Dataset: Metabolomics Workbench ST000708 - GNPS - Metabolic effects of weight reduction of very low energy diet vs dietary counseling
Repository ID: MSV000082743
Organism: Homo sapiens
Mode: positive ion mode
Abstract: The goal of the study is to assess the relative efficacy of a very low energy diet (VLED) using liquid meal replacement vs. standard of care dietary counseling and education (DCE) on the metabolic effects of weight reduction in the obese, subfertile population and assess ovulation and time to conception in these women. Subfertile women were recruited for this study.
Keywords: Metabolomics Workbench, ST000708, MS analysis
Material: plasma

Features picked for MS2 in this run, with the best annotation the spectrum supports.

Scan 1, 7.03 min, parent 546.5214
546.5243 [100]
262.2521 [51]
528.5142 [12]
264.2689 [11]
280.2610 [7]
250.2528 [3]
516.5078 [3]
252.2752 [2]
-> Ion formula C36H68NO2+; adduct and structure open. Likely class: Fatty Acyls. Estimated probability 1.00.
Peak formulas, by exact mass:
- 250.2528 = C17H32N+
- 262.2521 = C18H32N+
- 264.2689 = C18H34N+
- 280.2610 = C18H34NO+
- 528.5142 = C36H66NO+ loss of H2O
- 546.5243 = precursor

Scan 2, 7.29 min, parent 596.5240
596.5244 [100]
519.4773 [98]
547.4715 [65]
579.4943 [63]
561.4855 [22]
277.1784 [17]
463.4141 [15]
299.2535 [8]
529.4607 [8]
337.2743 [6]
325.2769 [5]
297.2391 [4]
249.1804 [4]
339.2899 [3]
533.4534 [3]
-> Ion formula probably C36H70NO5+. Estimated probability 0.62.
Peak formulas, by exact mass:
- 277.1784 = C17H25O3+
- 337.2743 = C21H37O3+
- 463.4141 = C30H55O3+
- 519.4773 = C34H63O3+ loss of C2H7NO2
- 529.4607 = C35H61O3+ loss of CH9NO2
- 547.4715 = C35H63O4+ loss of CH7NO
- 561.4855 = C36H65O4+ loss of H2O + NH3
- 579.4943 = C36H67O5+ loss of NH3
- 596.5244 = precursor

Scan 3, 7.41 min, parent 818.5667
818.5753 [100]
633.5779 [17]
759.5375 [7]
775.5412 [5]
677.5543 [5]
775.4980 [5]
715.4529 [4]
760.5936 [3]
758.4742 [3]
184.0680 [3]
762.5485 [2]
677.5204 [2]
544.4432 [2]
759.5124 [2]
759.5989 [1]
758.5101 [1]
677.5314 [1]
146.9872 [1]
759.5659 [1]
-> Formula only (level 4): ion C47H81NO8P+; adduct uncertain.
Peak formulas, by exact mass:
- 633.5779 = C41H77O4+
- 715.4529 = C41H66NO7P+•
- 758.5101 = C44H73NO7P+ loss of C3H8O
- 818.5753 = precursor

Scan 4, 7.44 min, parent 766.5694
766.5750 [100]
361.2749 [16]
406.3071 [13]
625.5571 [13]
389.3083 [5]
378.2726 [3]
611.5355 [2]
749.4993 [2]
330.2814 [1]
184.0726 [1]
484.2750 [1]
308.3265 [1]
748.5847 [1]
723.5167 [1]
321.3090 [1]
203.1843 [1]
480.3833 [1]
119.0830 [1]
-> Ion formula C44H81NO7P+; adduct and structure open. Estimated probability 0.98.
Peak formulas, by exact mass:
- 184.0726 = C5H15NO4P+
- 389.3083 = C28H39N+•
- 611.5355 = C41H71O3+
- 625.5571 = C42H73O3+
- 766.5750 = precursor

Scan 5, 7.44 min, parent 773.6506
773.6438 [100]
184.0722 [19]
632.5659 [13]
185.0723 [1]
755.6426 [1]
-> Fragments are those of a sphingomyelin. Mass fits SM 39:1;O2, C44H89N2O6P, as [M+H]+.
Peak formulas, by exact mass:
- 184.0722 = C5H15NO4P+
- 773.6438 = precursor
